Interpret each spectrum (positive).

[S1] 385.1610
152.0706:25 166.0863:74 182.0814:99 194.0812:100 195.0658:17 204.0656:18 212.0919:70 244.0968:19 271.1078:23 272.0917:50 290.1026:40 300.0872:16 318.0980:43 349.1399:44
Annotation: Composition C17H25N2O8+; not identified further. This ion alone may not settle the call. Elutes at 0.6 min.
Annotated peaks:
- 152.0706 C8H10NO2+
- 166.0863 C9H12NO2+
- 182.0814 C9H12NO3+
- 194.0812 C10H12NO3+
- 195.0658 C10H11O4+
- 204.0656 C11H10NO3+
- 212.0919 C10H14NO4+
- 244.0968 C14H14NO3+
- 271.1078 C15H15N2O3+
- 272.0917 C15H14NO4+
- 290.1026 C15H16NO5+ (loss of C2H9NO3)
- 300.0872 C16H14NO5+ (loss of CH11NO3)
- 318.0980 C16H16NO6+ (loss of CH9NO2)
- 349.1399 C17H21N2O6+ (loss of 2 H2O)

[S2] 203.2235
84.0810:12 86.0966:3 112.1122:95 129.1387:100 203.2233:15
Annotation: C10H26N4, seen as [M+H]+; assigned to Spermine, NCCCNCCCCNCCCN. Likely class: Organonitrogen compounds. Elutes at 0.9 min.
Structure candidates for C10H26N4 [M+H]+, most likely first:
- Spermine, NCCCNCCCCNCCCN, p=0.92
- something else, p=0.08
Annotated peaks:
- 84.0810 C5H10N+
- 129.1387 C7H17N2+ (*CCCCNCCCN)
- 203.2233 C10H27N4+ precursor

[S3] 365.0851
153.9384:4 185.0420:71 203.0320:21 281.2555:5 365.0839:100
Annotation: Composition C15H18NaO9+; not identified further. Elutes at 1.3 min.
Structure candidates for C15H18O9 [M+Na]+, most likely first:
- Caffeic acid 3-glucoside, O=C(O)C=Cc1ccc(O)c(OC2OC(CO)C(O)C(O)C2O)c1, p=0.18
- Glucocaffeic acid, O=C(O)C=Cc1ccc(OC2OC(CO)C(O)C(O)C2O)c(O)c1, p=0.06
- CC(=O)OC(=O)c1ccccc1OC1OC(CO)C(O)C(O)C1O, p=0.03
- O=C(O)C(=Cc1ccc(O)cc1)OC1OC(CO)C(O)C(O)C1O, p=0.03
- something else, p=0.70
Annotated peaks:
- 185.0420 C6H10NaO5+
- 203.0320 C9H8NaO4+
- 365.0839 C15H18NaO9+ precursor

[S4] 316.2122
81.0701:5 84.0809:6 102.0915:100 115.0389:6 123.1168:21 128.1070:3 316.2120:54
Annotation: Ion C16H30NO5+, likely [M+H]+ of C16H29NO5; structure open. Likely class: Fatty Acyls. Elutes at 1.8 min.
Structure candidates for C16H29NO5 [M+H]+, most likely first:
- COC(=O)CCC(=O)OCCN1C(C)(C)CC(O)CC1(C)C, p=0.11
- CC1(C)CC(OC(=O)CCCC(=O)O)CC(C)(C)N1CCO (in silico), p=0.03
- COC(=O)CCC(=O)OC1CC(C)(C)N(CCO)C(C)(C)C1 (in silico), p=0.03
- something else, p=0.83
Annotated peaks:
- 81.0701 C6H9+
- 84.0809 C5H10N+
- 102.0915 C5H12NO+
- 115.0389 C5H7O3+
- 123.1168 C9H15+
- 316.2120 C16H30NO5+ precursor

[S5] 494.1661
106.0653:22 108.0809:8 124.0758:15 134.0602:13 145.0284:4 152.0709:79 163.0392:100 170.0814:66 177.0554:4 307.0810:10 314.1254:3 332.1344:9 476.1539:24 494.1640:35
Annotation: Composition C23H28NO11+; not identified further. Elutes at 2.0 min.
Annotated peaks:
- 106.0653 C7H8N+
- 108.0809 C7H10N+
- 124.0758 C7H10NO+
- 134.0602 C8H8NO+
- 145.0284 C9H5O2+
- 152.0709 C8H10NO2+
- 163.0392 C9H7O3+
- 170.0814 C8H12NO3+
- 307.0810 C15H15O7+
- 332.1344 C14H22NO8+
- 476.1539 C23H26NO10+ (loss of H2O)
- 494.1640 C23H28NO11+ precursor

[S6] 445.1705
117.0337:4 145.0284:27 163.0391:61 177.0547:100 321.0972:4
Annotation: Level 4: C20H28O11 | [M+H]+. Elutes at 2.2 min.
Annotated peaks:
- 145.0284 C9H5O2+
- 163.0391 C9H7O3+
- 177.0547 C10H9O3+

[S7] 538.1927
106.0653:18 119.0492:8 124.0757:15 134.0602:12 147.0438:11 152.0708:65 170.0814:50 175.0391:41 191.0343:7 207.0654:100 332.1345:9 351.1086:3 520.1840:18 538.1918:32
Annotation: Ion C25H32NO12+, likely [M+H]+ of C25H31NO12; structure open. Elutes at 2.3 min.
Structure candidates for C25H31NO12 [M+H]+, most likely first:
- COc1cc(C=CC(=O)OCC2OC(OCc3cnc(C)c(O)c3CO)C(O)C(O)C2O)cc(OC)c1O (in silico), p=0.19
- something else, p=0.81
Annotated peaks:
- 106.0653 C7H8N+
- 119.0492 C8H7O+
- 124.0757 C7H10NO+
- 134.0602 C8H8NO+
- 147.0438 C9H7O2+
- 152.0708 C8H10NO2+
- 170.0814 C8H12NO3+
- 175.0391 C10H7O3+
- 191.0343 C10H7O4+
- 207.0654 C11H11O4+
- 332.1345 C14H22NO8+
- 520.1840 C25H30NO11+ (loss of H2O)
- 538.1918 C25H32NO12+ precursor

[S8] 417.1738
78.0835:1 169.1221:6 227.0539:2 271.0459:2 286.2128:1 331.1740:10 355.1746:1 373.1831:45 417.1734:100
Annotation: Ion C17H30NaO10+, likely [M+Na]+ of C17H30O10; structure open. Likely class: Fatty Acyls. Elutes at 2.5 min.
Annotated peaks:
- 169.1221 C10H17O2+
- 331.1740 C14H28NaO7+ (loss of C3H2O3)
- 373.1831 C16H30NaO8+ (loss of CO2)
- 417.1734 C17H30NaO10+ precursor

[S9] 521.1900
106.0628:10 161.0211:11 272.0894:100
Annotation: Composition C26H30N2NaO8+; not identified further. Elutes at 2.6 min.
Annotated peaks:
- 106.0628 C5H9NNa+
- 161.0211 C7H6NaO3+
- 272.0894 C13H15NNaO4+

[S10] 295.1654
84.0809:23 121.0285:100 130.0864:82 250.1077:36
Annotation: Best formula C15H22N2O4 as [M+H]+; not identified further. Elutes at 2.6 min.
Annotated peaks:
- 84.0809 C5H10N+
- 121.0285 C7H5O2+
- 130.0864 C6H12NO2+
- 250.1077 C13H16NO4+ (loss of C2H7N)

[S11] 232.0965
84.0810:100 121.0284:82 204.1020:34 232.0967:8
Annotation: Composition C13H14NO3+; not identified further. Elutes at 2.6 min.
Structure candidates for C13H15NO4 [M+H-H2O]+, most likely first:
- 1-[(2-hydroxybenzoyl)amino]cyclopentane-1-carboxylic acid, O=C(NC1(C(=O)O)CCCC1)c1ccccc1O, p=0.26
- something else, p=0.74
Annotated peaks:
- 84.0810 C5H10N+
- 121.0284 C7H5O2+
- 204.1020 C12H14NO2+ (loss of CO)
- 232.0967 C13H14NO3+ precursor

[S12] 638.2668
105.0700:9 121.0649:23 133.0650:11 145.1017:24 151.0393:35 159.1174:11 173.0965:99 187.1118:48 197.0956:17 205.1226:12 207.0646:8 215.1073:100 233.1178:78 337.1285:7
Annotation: Formula only (level 4): C27H40O16, [M+NH4]+. Elutes at 2.8 min.
Annotated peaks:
- 105.0700 C8H9+
- 121.0649 C8H9O+
- 133.0650 C9H9O+
- 145.1017 C11H13+
- 151.0393 C8H7O3+
- 159.1174 C12H15+
- 173.0965 C12H13O+
- 187.1118 C13H15O+
- 197.0956 C14H13O+
- 205.1226 C13H17O2+
- 207.0646 C11H11O4+
- 215.1073 C14H15O2+
- 233.1178 C14H17O3+
- 337.1285 C17H21O7+

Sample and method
Species: Cucumis melo (melon)
Acquired on: Q Exactive
Study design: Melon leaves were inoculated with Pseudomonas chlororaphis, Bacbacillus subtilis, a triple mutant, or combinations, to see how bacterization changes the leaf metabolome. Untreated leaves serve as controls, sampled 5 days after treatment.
Time: 5 days
Material: leaves
Treatment: Bacillus subtilis 3610 alone
Study: bacterized leaves
MassIVE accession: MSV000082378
